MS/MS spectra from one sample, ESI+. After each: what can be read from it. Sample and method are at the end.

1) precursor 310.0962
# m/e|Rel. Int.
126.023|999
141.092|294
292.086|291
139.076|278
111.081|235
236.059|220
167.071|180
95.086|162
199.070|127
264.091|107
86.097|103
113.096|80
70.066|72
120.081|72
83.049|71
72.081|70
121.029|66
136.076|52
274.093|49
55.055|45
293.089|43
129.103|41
Ion C11H20NO7S+, likely [M+H]+ of C11H19NO7S; structure open. RT = 46 s.
Peak assignments: 292.086: C11H18NO6S+; 274.093: C11H16NO7+; 264.091: C10H18NO5S+; 236.059: C8H14NO5S+; 167.071: C9H11O3+; 141.092: C8H13O2+; 139.076: C8H11O2+; 136.076: C8H10NO+; 126.023: C2H8NO3S+; 121.029: C7H5O2+; 120.081: C8H10N+; 113.096: C7H13O+; 111.081: C7H11O+; 95.086: C7H11+; 86.097: C5H12N+; 83.049: C5H7O+; 72.081: C4H10N+; 70.066: C4H8N+; 55.055: C4H7+

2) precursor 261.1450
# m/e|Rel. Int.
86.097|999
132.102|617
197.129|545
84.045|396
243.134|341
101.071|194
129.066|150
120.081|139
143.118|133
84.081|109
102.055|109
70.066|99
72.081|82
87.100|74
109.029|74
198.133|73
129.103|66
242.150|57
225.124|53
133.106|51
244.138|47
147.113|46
Ion C11H21N2O5+, likely [M+H]+ of C11H20N2O5; structure open. RT = 44 s.
Peak assignments: 243.134: C11H19N2O4+; 225.124: C11H17N2O3+; 197.129: C10H17N2O2+; 147.113: C6H15N2O2+; 143.118: C7H15N2O+; 132.102: C6H14NO2+; 129.103: C6H13N2O+; 129.066: C5H9N2O2+; 120.081: C8H10N+; 109.029: C6H5O2+; 102.055: C4H8NO2+; 101.071: C4H9N2O+; 86.097: C5H12N+; 84.081: C5H10N+; 84.045: C4H6NO+; 72.081: C4H10N+; 70.066: C4H8N+
Candidates for C11H20N2O5 [M+H]+, with the chance of each: Glu-Leu, CC(C)CC(NC(=O)C(N)CCC(=O)O)C(=O)O (19%); glutamylisoleucine, CCC(C)C(NC(=O)C(N)CCC(=O)O)C(=O)O (10%); none of these (71%)

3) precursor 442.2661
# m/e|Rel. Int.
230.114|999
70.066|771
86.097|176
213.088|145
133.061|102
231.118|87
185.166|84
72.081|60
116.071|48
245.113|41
Ion C20H36N5O6+, likely [M+H]+ of C20H35N5O6; structure open. RT = 44 s.
Peak assignments: 245.113: C10H17N2O5+; 230.114: C9H16N3O4+; 213.088: C9H13N2O4+; 185.166: C10H21N2O+; 133.061: C4H9N2O3+; 116.071: C5H10NO2+; 86.097: C5H12N+; 72.081: C4H10N+; 70.066: C4H8N+
Candidates for C20H35N5O6 [M+H]+, with the chance of each: CC(C)CC(N)C(=O)NC(C(=O)N1CCCC1C(=O)NC(CC(N)=O)C(=O)O)C(C)C (in silico) (7%); CCC(C)C(N)C(=O)NC(C(=O)N1CCCC1C(=O)NC(CC(N)=O)C(=O)O)C(C)C (in silico) (4%); none of these (89%)

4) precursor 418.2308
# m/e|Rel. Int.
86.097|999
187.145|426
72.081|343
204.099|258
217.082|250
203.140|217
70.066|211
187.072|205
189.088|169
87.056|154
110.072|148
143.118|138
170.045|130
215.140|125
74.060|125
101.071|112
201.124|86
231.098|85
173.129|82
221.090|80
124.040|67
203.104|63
Ion C17H32N5O7+, likely [M+H]+ of C17H31N5O7; structure open. RT = 48 s.
Peak assignments: 231.098: C9H15N2O5+; 217.082: C8H13N2O5+; 215.140: C10H19N2O3+; 204.099: C7H14N3O4+; 203.140: C9H19N2O3+; 203.104: C8H15N2O4+; 201.124: C9H17N2O3+; 189.088: C7H13N2O4+; 187.145: C9H19N2O2+; 187.072: C7H11N2O4+; 173.129: C8H17N2O2+; 170.045: C7H8NO4+; 143.118: C7H15N2O+; 124.040: C6H6NO2+; 110.072: C5H8N3+; 101.071: C4H9N2O+; 87.056: C3H7N2O+; 86.097: C5H12N+; 74.060: C3H8NO+; 72.081: C4H10N+; 70.066: C4H8N+
Candidates for C17H31N5O7 [M+H]+, with the chance of each: CC(C)CC(NC(=O)C(N)C(C)O)C(=O)NC(CC(N)=O)C(=O)NC(C)C(=O)O (in silico) (10%); CCC(C)C(NC(=O)C(N)C(C)O)C(=O)NC(CC(N)=O)C(=O)NC(C)C(=O)O (in silico) (4%); none of these (86%)

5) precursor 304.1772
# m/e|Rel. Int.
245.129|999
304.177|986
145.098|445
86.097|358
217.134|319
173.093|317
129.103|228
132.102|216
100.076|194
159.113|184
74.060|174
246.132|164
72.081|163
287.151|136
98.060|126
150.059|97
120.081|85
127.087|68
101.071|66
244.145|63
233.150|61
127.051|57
Tentative composition C15H22N5O2+. RT = 59 s.
Peak assignments: 304.177: precursor; 287.151: C15H19N4O2+; 245.129: C14H17N2O2+; 244.145: C14H18N3O+; 217.134: C13H17N2O+; 159.113: C7H15N2O2+; 145.098: C6H13N2O2+; 132.102: C6H14NO2+; 129.103: C6H13N2O+; 127.087: C6H11N2O+; 127.051: C5H7N2O2+; 120.081: C8H10N+; 101.071: C4H9N2O+; 100.076: C5H10NO+; 98.060: C5H8NO+; 86.097: C5H12N+; 74.060: C3H8NO+; 72.081: C4H10N+

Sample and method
Organism: Mus musculus
MS platform: Q-Exactive
Study design: Apoe knockout mice were fed a high fat high cholesterol or regular chow diet and exposed to intermittent hypoxia and hypercapnia or room air for 10 weeks. Fecal metabolomes were profiled longitudinally by LC-MS/MS to see how diet and gas exposure change the gut metabolome.
Genotype: Apoe knockout
Material: feces
Study: ApoEKO IHC mousegut
